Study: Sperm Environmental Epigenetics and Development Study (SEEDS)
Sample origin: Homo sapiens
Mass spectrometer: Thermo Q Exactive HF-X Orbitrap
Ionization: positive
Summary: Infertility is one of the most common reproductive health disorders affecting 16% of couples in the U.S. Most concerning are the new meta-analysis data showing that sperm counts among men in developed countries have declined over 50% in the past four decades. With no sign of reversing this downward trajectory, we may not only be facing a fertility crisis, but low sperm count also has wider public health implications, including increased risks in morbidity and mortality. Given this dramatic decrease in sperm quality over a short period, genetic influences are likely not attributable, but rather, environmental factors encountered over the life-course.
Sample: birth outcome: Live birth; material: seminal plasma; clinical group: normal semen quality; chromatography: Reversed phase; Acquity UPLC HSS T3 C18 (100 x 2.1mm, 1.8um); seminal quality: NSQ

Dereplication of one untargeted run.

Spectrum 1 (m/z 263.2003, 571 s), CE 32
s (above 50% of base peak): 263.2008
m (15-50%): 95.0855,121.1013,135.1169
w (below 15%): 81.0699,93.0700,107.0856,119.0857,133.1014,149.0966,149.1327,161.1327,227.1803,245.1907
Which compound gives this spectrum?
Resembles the [M+H]+ spectrum of FA 18:4 (m/z 277.2162); the precursor differs by -CH2. Likely C17H26O2, observed as [M+H]+. Likely change: one CH2 fewer (demethylated form or lower homolog). The scaffold is a hypothesis.
Fragment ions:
  81.0699: C6H9+ (loss of C11H18O2)
  93.0700: C7H9+ (loss of C10H18O2)
  95.0855: C7H11+ (loss of C10H16O2)
  107.0856: C8H11+ (loss of C9H16O2)
  119.0857: C9H11+ (loss of C8H16O2)
  121.1013: C9H13+ (loss of C8H14O2)
  133.1014: C10H13+ (loss of C7H14O2)
  135.1169: C10H15+ (loss of C7H12O2)
  149.0966: C10H13O+ (loss of C7H14O)
  149.1327: C11H17+ (loss of C6H10O2)
  161.1327: C12H17+ (loss of C5H10O2)
  227.1803: C17H23+ (loss of 2 H2O)
  245.1907: C17H25O+ (loss of H2O)
  263.2008: C17H27O2+ (precursor)

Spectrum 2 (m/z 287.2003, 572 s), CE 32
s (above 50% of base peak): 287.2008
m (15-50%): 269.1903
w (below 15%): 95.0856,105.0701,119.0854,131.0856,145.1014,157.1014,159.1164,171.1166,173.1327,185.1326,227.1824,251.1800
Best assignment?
The ion is C19H27O2+.
Fragment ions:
  95.0856: C7H11+ (loss of C12H16O2)
  105.0701: C8H9+ (loss of C11H18O2)
  119.0854: C9H11+ (loss of C10H16O2)
  131.0856: C10H11+ (loss of C9H16O2)
  145.1014: C11H13+ (loss of C8H14O2)
  157.1014: C12H13+ (loss of C7H14O2)
  159.1164: C12H15+ (loss of C7H12O2)
  171.1166: C13H15+ (loss of C6H12O2)
  173.1327: C13H17+ (loss of C6H10O2)
  185.1326: C14H17+ (loss of C5H10O2)
  251.1800: C19H23+ (loss of 2 H2O)
  269.1903: C19H25O+ (loss of H2O)
  287.2008: C19H27O2+ (precursor)

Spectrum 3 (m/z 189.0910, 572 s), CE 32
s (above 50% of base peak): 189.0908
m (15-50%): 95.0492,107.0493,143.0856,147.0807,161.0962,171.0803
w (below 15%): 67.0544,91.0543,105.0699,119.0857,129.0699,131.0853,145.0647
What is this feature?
The ion is C12H13O2+.
Fragment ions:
  67.0544: C5H7+ (loss of C7H6O2)
  91.0543: C7H7+ (loss of C5H6O2)
  95.0492: C6H7O+ (loss of C6H6O)
  105.0699: C8H9+ (loss of C4H4O2)
  107.0493: C7H7O+ (loss of C5H6O)
  119.0857: C9H11+ (loss of C3H2O2)
  129.0699: C10H9+ (loss of C2H4O2)
  131.0853: C10H11+ (loss of C2H2O2)
  143.0856: C11H11+ (loss of CH2O2)
  145.0647: C10H9O+ (loss of C2H4O)
  147.0807: C10H11O+ (loss of C2H2O)
  161.0962: C11H13O+ (loss of CO)
  171.0803: C12H11O+ (loss of H2O)
  189.0908: C12H13O2+ (precursor)

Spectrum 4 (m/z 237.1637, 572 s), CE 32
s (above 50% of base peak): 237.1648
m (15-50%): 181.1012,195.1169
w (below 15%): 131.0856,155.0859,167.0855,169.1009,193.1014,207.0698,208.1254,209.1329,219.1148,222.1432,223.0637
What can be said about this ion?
The ion is C18H21+.
Fragment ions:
  131.0856: C10H11+ (loss of C8H10)
  155.0859: C12H11+ (loss of C6H10)
  167.0855: C13H11+ (loss of C5H10)
  169.1009: C13H13+ (loss of C5H8)
  181.1012: C14H13+ (loss of C4H8)
  193.1014: C15H13+ (loss of C3H8)
  195.1169: C15H15+ (loss of C3H6)
  208.1254: C16H16+•
  209.1329: C16H17+ (loss of C2H4)
  237.1648: C18H21+ (precursor)

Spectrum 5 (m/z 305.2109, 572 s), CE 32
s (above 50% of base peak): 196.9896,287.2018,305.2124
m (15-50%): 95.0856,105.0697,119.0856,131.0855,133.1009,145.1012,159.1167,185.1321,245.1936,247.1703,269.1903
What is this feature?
The ion is C19H29O3+.
Fragment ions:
  95.0856: C7H11+
  105.0697: C8H9+
  119.0856: C9H11+ (loss of C10H18O3)
  131.0855: C10H11+ (loss of C9H18O3)
  133.1009: C10H13+ (loss of C9H16O3)
  145.1012: C11H13+ (loss of C8H16O3)
  159.1167: C12H15+ (loss of C7H14O3)
  185.1321: C14H17+ (loss of C5H12O3)
  247.1703: C16H23O2+ (loss of C3H6O)
  269.1903: C19H25O+ (loss of 2 H2O)
  287.2018: C19H27O2+ (loss of H2O)
  305.2124: C19H29O3+ (precursor)

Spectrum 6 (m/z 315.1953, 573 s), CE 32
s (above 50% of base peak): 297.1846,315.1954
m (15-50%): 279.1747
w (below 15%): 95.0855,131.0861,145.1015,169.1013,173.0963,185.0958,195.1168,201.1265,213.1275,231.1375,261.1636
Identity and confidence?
The ion is C20H27O3+.
Fragment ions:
  95.0855: C7H11+
  131.0861: C10H11+ (loss of C10H16O3)
  145.1015: C11H13+ (loss of C9H14O3)
  169.1013: C13H13+ (loss of C7H14O3)
  173.0963: C12H13O+ (loss of C8H14O2)
  185.0958: C13H13O+ (loss of C7H14O2)
  195.1168: C15H15+ (loss of C5H12O3)
  213.1275: C15H17O+ (loss of C5H10O2)
  231.1375: C15H19O2+ (loss of C5H8O)
  261.1636: C20H21+ (loss of 3 H2O)
  279.1747: C20H23O+ (loss of 2 H2O)
  297.1846: C20H25O2+ (loss of H2O)
  315.1954: C20H27O3+ (precursor)

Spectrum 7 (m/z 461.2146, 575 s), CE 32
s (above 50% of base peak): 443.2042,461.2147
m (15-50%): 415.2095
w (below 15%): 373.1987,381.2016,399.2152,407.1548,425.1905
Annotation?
C23H34NaO8+; most likely C23H34O8 as [M+Na]+. No structure assigned.
Fragment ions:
  373.1987: C20H30NaO5+ (loss of C3H4O3)
  415.2095: C22H32NaO6+ (loss of CH2O2)
  443.2042: C23H32NaO7+ (loss of H2O)
  461.2147: C23H34NaO8+ (precursor)

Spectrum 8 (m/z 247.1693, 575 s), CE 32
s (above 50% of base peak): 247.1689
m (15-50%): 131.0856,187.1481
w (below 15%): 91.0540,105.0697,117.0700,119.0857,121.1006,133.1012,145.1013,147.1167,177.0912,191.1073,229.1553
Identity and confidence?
The ion is C16H23O2+.
Fragment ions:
  91.0540: C7H7+ (loss of C9H16O2)
  105.0697: C8H9+ (loss of C8H14O2)
  117.0700: C9H9+ (loss of C7H14O2)
  119.0857: C9H11+ (loss of C7H12O2)
  121.1006: C9H13+ (loss of C7H10O2)
  131.0856: C10H11+ (loss of C6H12O2)
  133.1012: C10H13+ (loss of C6H10O2)
  145.1013: C11H13+ (loss of C5H10O2)
  147.1167: C11H15+ (loss of C5H8O2)
  177.0912: C11H13O2+ (loss of C5H10)
  187.1481: C14H19+ (loss of C2H4O2)
  191.1073: C12H15O2+ (loss of C4H8)
  247.1689: C16H23O2+ (precursor)

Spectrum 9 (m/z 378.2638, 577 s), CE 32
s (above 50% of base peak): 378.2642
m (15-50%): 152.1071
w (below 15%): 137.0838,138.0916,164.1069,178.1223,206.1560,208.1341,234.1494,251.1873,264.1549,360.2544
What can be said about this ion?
The ion is C22H36NO4+.
Fragment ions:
  138.0916: C8H12NO+
  152.1071: C9H14NO+
  178.1223: C11H16NO+
  208.1341: C12H18NO2+ (loss of C10H18O2)
  234.1494: C14H20NO2+ (loss of C8H16O2)
  360.2544: C22H34NO3+ (loss of H2O)
  378.2642: C22H36NO4+ (precursor)

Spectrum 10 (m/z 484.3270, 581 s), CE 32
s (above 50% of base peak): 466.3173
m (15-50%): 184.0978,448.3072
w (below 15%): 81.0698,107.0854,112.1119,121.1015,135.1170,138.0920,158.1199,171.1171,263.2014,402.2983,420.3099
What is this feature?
C26H46NO7+; most likely C26H45NO7 as [M+H]+. No structure assigned.
Fragment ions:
  81.0698: C6H9+
  107.0854: C8H11+
  112.1119: C7H14N+
  121.1015: C9H13+
  135.1170: C10H15+
  138.0920: C8H12NO+
  171.1171: C13H15+
  184.0978: C9H14NO3+
  263.2014: C17H27O2+
  420.3099: C25H42NO4+ (loss of CH2O2 + H2O)
  448.3072: C26H42NO5+ (loss of 2 H2O)
  466.3173: C26H44NO6+ (loss of H2O)

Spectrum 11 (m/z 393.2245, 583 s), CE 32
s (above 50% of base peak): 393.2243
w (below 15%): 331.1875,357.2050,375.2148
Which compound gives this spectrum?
The ion is C20H34NaO6+.
Candidates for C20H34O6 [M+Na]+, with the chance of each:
  6-keto-PGF1a, CCCCCC(O)C=CC1C(O)CC(O)C1CC(=O)CCCCC(=O)O: 30%
  CC1(O)CC23CC1CCC2C(C)(O)C1CC(O)C(C)(C)C1(O)C(O)C3O: 5%
  grayanotoxin III, CC1(O)CC23CC(O)C4(O)C(CC(O)C4(C)C)C(C)(O)C2CCC1C3O: 4%
  none of these: 61%
Fragment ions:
  331.1875: C18H28NaO4+ (loss of C2H6O2)
  375.2148: C20H32NaO5+ (loss of H2O)
  393.2243: C20H34NaO6+ (precursor)

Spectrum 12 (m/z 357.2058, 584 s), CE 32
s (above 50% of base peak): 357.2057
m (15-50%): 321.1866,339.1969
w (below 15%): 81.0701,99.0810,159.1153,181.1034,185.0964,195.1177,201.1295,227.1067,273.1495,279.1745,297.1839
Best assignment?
The ion is C22H29O4+.
Fragment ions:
  81.0701: C6H9+
  99.0810: C6H11O+
  185.0964: C13H13O+ (loss of C9H16O3)
  195.1177: C15H15+ (loss of C7H14O4)
  227.1067: C15H15O2+ (loss of C7H14O2)
  273.1495: C17H21O3+ (loss of C5H8O)
  279.1745: C20H23O+ (loss of C2H6O3)
  339.1969: C22H27O3+ (loss of H2O)
  357.2057: C22H29O4+ (precursor)

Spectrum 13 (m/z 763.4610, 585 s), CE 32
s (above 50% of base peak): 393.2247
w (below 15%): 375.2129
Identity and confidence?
The ion is C40H68NaO12+.
Fragment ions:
  393.2247: C20H34NaO6+

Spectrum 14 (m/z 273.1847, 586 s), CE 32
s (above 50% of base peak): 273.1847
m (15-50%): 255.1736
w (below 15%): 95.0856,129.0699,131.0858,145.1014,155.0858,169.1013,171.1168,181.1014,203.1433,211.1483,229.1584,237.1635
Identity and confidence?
The ion is C18H25O2+.
Fragment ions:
  95.0856: C7H11+ (loss of C11H14O2)
  129.0699: C10H9+ (loss of C8H16O2)
  131.0858: C10H11+ (loss of C8H14O2)
  145.1014: C11H13+ (loss of C7H12O2)
  155.0858: C12H11+ (loss of C6H14O2)
  169.1013: C13H13+ (loss of C5H12O2)
  171.1168: C13H15+ (loss of C5H10O2)
  203.1433: C14H19O+ (loss of C4H6O)
  211.1483: C16H19+ (loss of C2H6O2)
  229.1584: C16H21O+ (loss of C2H4O)
  237.1635: C18H21+ (loss of 2 H2O)
  255.1736: C18H23O+ (loss of H2O)
  273.1847: C18H25O2+ (precursor)

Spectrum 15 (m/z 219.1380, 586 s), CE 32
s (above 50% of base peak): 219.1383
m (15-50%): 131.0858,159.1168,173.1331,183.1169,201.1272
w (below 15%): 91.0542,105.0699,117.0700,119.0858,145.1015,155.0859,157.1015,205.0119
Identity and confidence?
The ion is C14H19O2+.
Fragment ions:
  91.0542: C7H7+ (loss of C7H12O2)
  105.0699: C8H9+ (loss of C6H10O2)
  117.0700: C9H9+ (loss of C5H10O2)
  119.0858: C9H11+ (loss of C5H8O2)
  131.0858: C10H11+ (loss of C4H8O2)
  145.1015: C11H13+ (loss of C3H6O2)
  155.0859: C12H11+ (loss of C2H8O2)
  157.1015: C12H13+ (loss of C2H6O2)
  159.1168: C12H15+ (loss of C2H4O2)
  173.1331: C13H17+ (loss of CH2O2)
  183.1169: C14H15+ (loss of 2 H2O)
  201.1272: C14H17O+ (loss of H2O)
  219.1383: C14H19O2+ (precursor)

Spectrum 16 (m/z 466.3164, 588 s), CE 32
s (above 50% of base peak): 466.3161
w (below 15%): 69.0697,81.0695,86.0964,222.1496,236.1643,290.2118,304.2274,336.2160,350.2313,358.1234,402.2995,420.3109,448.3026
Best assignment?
The ion is C26H44NO6+.
Fragment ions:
  69.0697: C5H9+
  81.0695: C6H9+
  86.0964: C5H12N+
  222.1496: C13H20NO2+
  236.1643: C14H22NO2+
  290.2118: C18H28NO2+ (loss of C8H16O4)
  304.2274: C19H30NO2+ (loss of C7H14O4)
  336.2160: C19H30NO4+ (loss of C7H14O2)
  402.2995: C25H40NO3+ (loss of CH2O2 + H2O)
  420.3109: C25H42NO4+ (loss of CH2O2)
  466.3161: C26H44NO6+ (precursor)

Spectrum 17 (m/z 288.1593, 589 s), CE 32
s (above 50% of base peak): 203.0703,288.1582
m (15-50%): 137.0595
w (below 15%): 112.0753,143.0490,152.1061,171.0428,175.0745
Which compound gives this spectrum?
The ion is C17H22NO3+.
Fragment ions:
  112.0753: C6H10NO+ (loss of C11H12O2)
  137.0595: C8H9O2+ (loss of C9H13NO)
  143.0490: C10H7O+ (loss of C7H15NO2)
  175.0745: C11H11O2+ (loss of C6H11NO)
  203.0703: C12H11O3+ (loss of C5H11N)
  288.1582: C17H22NO3+ (precursor)

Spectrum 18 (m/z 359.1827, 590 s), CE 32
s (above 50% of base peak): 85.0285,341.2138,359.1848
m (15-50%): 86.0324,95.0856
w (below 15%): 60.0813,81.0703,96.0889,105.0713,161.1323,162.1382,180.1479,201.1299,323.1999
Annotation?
The ion is C19H28NaO5+. Another ion of the same compound would help confirm this.
Fragment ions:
  81.0703: C6H9+
  85.0285: C4H5O2+
  95.0856: C7H11+
  161.1323: C12H17+ (loss of C7H11NaO5)
  359.1848: C19H28NaO5+ (precursor)

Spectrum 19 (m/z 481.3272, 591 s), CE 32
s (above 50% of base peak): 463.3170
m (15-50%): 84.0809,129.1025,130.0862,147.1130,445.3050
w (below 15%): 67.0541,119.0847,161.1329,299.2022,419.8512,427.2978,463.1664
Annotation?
Level 3: related to the [M+H]+ ion of Lys-bMCA, CC(CCC(=O)NC(CCCCN)C(=O)O)C1CCC2C3C(O)C(O)C4CC(O)CCC4(C)C3CCC12C, with -C4H8 (-56.0626 Da). Likely C26H44N2O6, observed as [M+H]+. The scaffold is a hypothesis.
Fragment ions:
  84.0809: C5H10N+
  119.0847: C9H11+
  129.1025: C6H13N2O+
  130.0862: C6H12NO2+
  147.1130: C6H15N2O2+
  161.1329: C12H17+
  445.3050: C26H41N2O4+ (loss of 2 H2O)
  463.3170: C26H43N2O5+ (loss of H2O)

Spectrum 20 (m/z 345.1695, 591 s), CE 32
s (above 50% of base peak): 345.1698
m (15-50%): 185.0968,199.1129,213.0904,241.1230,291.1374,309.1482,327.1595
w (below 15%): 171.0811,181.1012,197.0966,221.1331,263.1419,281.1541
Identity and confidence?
The ion is C20H25O5+.
Fragment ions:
  171.0811: C12H11O+ (loss of C8H14O4)
  181.1012: C14H13+ (loss of C6H12O5)
  185.0968: C13H13O+ (loss of C7H12O4)
  197.0966: C14H13O+ (loss of C6H12O4)
  199.1129: C14H15O+ (loss of C6H10O4)
  213.0904: C14H13O2+ (loss of C6H12O3)
  221.1331: C17H17+ (loss of C3H8O5)
  241.1230: C16H17O2+ (loss of C4H8O3)
  281.1541: C19H21O2+ (loss of CH2O2 + H2O)
  291.1374: C20H19O2+ (loss of 3 H2O)
  309.1482: C20H21O3+ (loss of 2 H2O)
  327.1595: C20H23O4+ (loss of H2O)
  345.1698: C20H25O5+ (precursor)

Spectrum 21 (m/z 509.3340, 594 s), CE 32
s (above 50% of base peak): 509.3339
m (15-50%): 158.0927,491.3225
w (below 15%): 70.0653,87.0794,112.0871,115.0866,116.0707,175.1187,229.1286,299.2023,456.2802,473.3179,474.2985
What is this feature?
C26H45N4O6+; most likely C26H44N4O6 as [M+H]+. No structure assigned.
Candidates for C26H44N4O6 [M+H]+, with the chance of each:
  CCCCCC(O)C=CC1C(O)CC(=O)C1CC=CCCCC(=O)NC(CCCNC(=N)N)C(=O)O (in silico): 7%
  CCCCCC(O)C=CC1OC2CC(O2)C1CC=CCCCC(=O)NC(CCCNC(=N)N)C(=O)O (in silico): 3%
  none of these: 90%
Fragment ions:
  70.0653: C4H8N+
  112.0871: C5H10N3+
  115.0866: C5H11N2O+
  116.0707: C5H10NO2+
  158.0927: C6H12N3O2+
  175.1187: C6H15N4O2+
  491.3225: C26H43N4O5+ (loss of H2O)
  509.3339: C26H45N4O6+ (precursor)

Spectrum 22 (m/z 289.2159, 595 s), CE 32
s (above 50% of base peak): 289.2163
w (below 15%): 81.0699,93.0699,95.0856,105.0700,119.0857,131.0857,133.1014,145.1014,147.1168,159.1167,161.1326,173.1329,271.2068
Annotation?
The ion is C19H29O2+.
Fragment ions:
  81.0699: C6H9+
  93.0699: C7H9+ (loss of C12H20O2)
  95.0856: C7H11+ (loss of C12H18O2)
  105.0700: C8H9+ (loss of C11H20O2)
  119.0857: C9H11+ (loss of C10H18O2)
  131.0857: C10H11+ (loss of C9H18O2)
  133.1014: C10H13+ (loss of C9H16O2)
  145.1014: C11H13+ (loss of C8H16O2)
  147.1168: C11H15+ (loss of C8H14O2)
  159.1167: C12H15+ (loss of C7H14O2)
  161.1326: C12H17+ (loss of C7H12O2)
  173.1329: C13H17+ (loss of C6H12O2)
  271.2068: C19H27O+ (loss of H2O)
  289.2163: C19H29O2+ (precursor)

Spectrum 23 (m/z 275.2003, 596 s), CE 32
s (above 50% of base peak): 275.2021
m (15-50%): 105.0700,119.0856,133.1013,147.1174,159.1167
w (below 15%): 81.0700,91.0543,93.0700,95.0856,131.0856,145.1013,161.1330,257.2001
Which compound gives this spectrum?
The ion is C18H27O2+. Likely class: Fatty Acyls.
Fragment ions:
  81.0700: C6H9+ (loss of C12H18O2)
  91.0543: C7H7+ (loss of C11H20O2)
  93.0700: C7H9+ (loss of C11H18O2)
  95.0856: C7H11+ (loss of C11H16O2)
  105.0700: C8H9+ (loss of C10H18O2)
  119.0856: C9H11+ (loss of C9H16O2)
  131.0856: C10H11+ (loss of C8H16O2)
  133.1013: C10H13+ (loss of C8H14O2)
  145.1013: C11H13+ (loss of C7H14O2)
  147.1174: C11H15+ (loss of C7H12O2)
  159.1167: C12H15+ (loss of C6H12O2)
  161.1330: C12H17+ (loss of C6H10O2)
  275.2021: C18H27O2+ (precursor)

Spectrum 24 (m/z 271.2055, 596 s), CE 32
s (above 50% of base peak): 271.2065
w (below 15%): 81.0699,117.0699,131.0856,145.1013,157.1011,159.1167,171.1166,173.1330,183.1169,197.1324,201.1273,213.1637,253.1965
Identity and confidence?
The ion is C19H27O+. Likely class: Steroids and steroid derivatives.
Fragment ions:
  81.0699: C6H9+ (loss of C13H18O)
  117.0699: C9H9+ (loss of C10H18O)
  131.0856: C10H11+ (loss of C9H16O)
  145.1013: C11H13+ (loss of C8H14O)
  157.1011: C12H13+ (loss of C7H14O)
  159.1167: C12H15+ (loss of C7H12O)
  171.1166: C13H15+ (loss of C6H12O)
  173.1330: C13H17+ (loss of C6H10O)
  183.1169: C14H15+ (loss of C5H12O)
  197.1324: C15H17+ (loss of C4H10O)
  201.1273: C14H17O+ (loss of C5H10)
  213.1637: C16H21+ (loss of C3H6O)
  271.2065: C19H27O+ (precursor)

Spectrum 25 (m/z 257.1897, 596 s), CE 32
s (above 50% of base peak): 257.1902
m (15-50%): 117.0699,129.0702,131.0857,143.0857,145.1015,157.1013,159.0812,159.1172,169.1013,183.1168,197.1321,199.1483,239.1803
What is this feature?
The ion is C18H25O+.
Fragment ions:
  117.0699: C9H9+ (loss of C9H16O)
  129.0702: C10H9+ (loss of C8H16O)
  131.0857: C10H11+ (loss of C8H14O)
  143.0857: C11H11+ (loss of C7H14O)
  145.1015: C11H13+ (loss of C7H12O)
  157.1013: C12H13+ (loss of C6H12O)
  159.0812: C11H11O+ (loss of C7H14)
  159.1172: C12H15+ (loss of C6H10O)
  169.1013: C13H13+ (loss of C5H12O)
  183.1168: C14H15+ (loss of C4H10O)
  197.1321: C15H17+ (loss of C3H8O)
  199.1483: C15H19+ (loss of C3H6O)
  239.1803: C18H23+ (loss of H2O)
  257.1902: C18H25O+ (precursor)

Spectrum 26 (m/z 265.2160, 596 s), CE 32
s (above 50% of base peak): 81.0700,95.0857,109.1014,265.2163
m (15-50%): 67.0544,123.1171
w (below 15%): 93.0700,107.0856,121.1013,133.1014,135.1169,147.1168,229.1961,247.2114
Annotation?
The ion is C17H29O2+.
Fragment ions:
  67.0544: C5H7+ (loss of C12H22O2)
  81.0700: C6H9+ (loss of C11H20O2)
  93.0700: C7H9+ (loss of C10H20O2)
  95.0857: C7H11+ (loss of C10H18O2)
  107.0856: C8H11+ (loss of C9H18O2)
  109.1014: C8H13+ (loss of C9H16O2)
  121.1013: C9H13+ (loss of C8H16O2)
  123.1171: C9H15+ (loss of C8H14O2)
  133.1014: C10H13+ (loss of C7H16O2)
  135.1169: C10H15+ (loss of C7H14O2)
  147.1168: C11H15+ (loss of C6H14O2)
  229.1961: C17H25+ (loss of 2 H2O)
  265.2163: C17H29O2+ (precursor)

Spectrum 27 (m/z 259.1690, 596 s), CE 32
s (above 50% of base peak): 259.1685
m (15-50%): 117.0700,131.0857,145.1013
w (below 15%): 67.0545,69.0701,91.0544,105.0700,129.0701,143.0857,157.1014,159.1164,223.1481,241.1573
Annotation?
The ion is C17H23O2+.
Fragment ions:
  67.0545: C5H7+ (loss of C12H16O2)
  69.0701: C5H9+ (loss of C12H14O2)
  91.0544: C7H7+ (loss of C10H16O2)
  105.0700: C8H9+ (loss of C9H14O2)
  117.0700: C9H9+ (loss of C8H14O2)
  129.0701: C10H9+ (loss of C7H14O2)
  131.0857: C10H11+ (loss of C7H12O2)
  143.0857: C11H11+ (loss of C6H12O2)
  145.1013: C11H13+ (loss of C6H10O2)
  157.1014: C12H13+ (loss of C5H10O2)
  159.1164: C12H15+ (loss of C5H8O2)
  223.1481: C17H19+ (loss of 2 H2O)
  259.1685: C17H23O2+ (precursor)

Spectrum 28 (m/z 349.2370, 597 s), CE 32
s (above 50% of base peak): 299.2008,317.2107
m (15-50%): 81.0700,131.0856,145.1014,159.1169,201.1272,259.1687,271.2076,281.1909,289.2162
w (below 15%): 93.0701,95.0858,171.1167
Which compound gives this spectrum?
The ion is C21H33O4+.
Fragment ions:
  81.0700: C6H9+
  93.0701: C7H9+
  95.0858: C7H11+
  131.0856: C10H11+
  145.1014: C11H13+
  159.1169: C12H15+ (loss of C9H18O4)
  171.1167: C13H15+ (loss of C8H18O4)
  201.1272: C14H17O+ (loss of C7H16O3)
  259.1687: C17H23O2+ (loss of C4H10O2)
  281.1909: C20H25O+ (loss of CH8O3)
  289.2162: C19H29O2+ (loss of C2H4O2)
  299.2008: C20H27O2+ (loss of CH6O2)
  317.2107: C20H29O3+ (loss of CH4O)

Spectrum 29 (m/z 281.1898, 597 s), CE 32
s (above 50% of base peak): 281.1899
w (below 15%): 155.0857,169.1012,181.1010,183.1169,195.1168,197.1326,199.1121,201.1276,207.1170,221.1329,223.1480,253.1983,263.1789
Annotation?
The ion is C20H25O+.
Fragment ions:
  155.0857: C12H11+ (loss of C8H14O)
  169.1012: C13H13+ (loss of C7H12O)
  181.1010: C14H13+ (loss of C6H12O)
  183.1169: C14H15+ (loss of C6H10O)
  195.1168: C15H15+ (loss of C5H10O)
  197.1326: C15H17+ (loss of C5H8O)
  199.1121: C14H15O+ (loss of C6H10)
  201.1276: C14H17O+ (loss of C6H8)
  207.1170: C16H15+ (loss of C4H10O)
  221.1329: C17H17+ (loss of C3H8O)
  223.1480: C17H19+ (loss of C3H6O)
  263.1789: C20H23+ (loss of H2O)
  281.1899: C20H25O+ (precursor)

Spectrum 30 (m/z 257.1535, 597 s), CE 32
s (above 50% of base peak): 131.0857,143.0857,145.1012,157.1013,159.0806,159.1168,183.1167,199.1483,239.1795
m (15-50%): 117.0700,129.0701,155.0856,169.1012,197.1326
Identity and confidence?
The ion is C17H21O2+.
Fragment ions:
  117.0700: C9H9+ (loss of C8H12O2)
  129.0701: C10H9+ (loss of C7H12O2)
  131.0857: C10H11+ (loss of C7H10O2)
  143.0857: C11H11+ (loss of C6H10O2)
  145.1012: C11H13+ (loss of C6H8O2)
  155.0856: C12H11+ (loss of C5H10O2)
  157.1013: C12H13+ (loss of C5H8O2)
  159.0806: C11H11O+ (loss of C6H10O)
  159.1168: C12H15+ (loss of C5H6O2)
  169.1012: C13H13+ (loss of C4H8O2)
  183.1167: C14H15+ (loss of C3H6O2)
  197.1326: C15H17+ (loss of C2H4O2)
  199.1483: C15H19+ (loss of C2H2O2)

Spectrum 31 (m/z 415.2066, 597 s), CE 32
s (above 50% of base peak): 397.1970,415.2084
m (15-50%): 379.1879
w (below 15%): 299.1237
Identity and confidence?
No annotation.

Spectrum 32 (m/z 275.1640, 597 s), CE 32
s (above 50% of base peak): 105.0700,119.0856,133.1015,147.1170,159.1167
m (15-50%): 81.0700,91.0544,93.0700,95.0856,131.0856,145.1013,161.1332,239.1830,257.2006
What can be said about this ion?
The ion is C17H23O3+.
Fragment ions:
  81.0700: C6H9+ (loss of C11H14O3)
  91.0544: C7H7+ (loss of C10H16O3)
  93.0700: C7H9+ (loss of C10H14O3)
  95.0856: C7H11+ (loss of C10H12O3)
  105.0700: C8H9+ (loss of C9H14O3)
  119.0856: C9H11+ (loss of C8H12O3)
  131.0856: C10H11+ (loss of C7H12O3)
  133.1015: C10H13+ (loss of C7H10O3)
  145.1013: C11H13+ (loss of C6H10O3)
  147.1170: C11H15+ (loss of C6H8O3)
  159.1167: C12H15+ (loss of C5H8O3)
  161.1332: C12H17+ (loss of C5H6O3)

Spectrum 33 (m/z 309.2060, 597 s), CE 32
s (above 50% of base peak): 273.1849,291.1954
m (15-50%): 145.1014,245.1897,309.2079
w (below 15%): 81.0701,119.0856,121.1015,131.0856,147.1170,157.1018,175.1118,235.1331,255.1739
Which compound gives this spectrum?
The ion is C18H29O4+.
Fragment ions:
  81.0701: C6H9+
  119.0856: C9H11+ (loss of C9H18O4)
  121.1015: C9H13+ (loss of C9H16O4)
  131.0856: C10H11+ (loss of C8H18O4)
  145.1014: C11H13+ (loss of C7H16O4)
  147.1170: C11H15+ (loss of C7H14O4)
  157.1018: C12H13+ (loss of C6H16O4)
  175.1118: C12H15O+ (loss of C6H14O3)
  235.1331: C14H19O3+ (loss of C4H10O)
  245.1897: C17H25O+ (loss of CH2O2 + H2O)
  255.1739: C18H23O+ (loss of 3 H2O)
  273.1849: C18H25O2+ (loss of 2 H2O)
  291.1954: C18H27O3+ (loss of H2O)
  309.2079: C18H29O4+ (precursor)
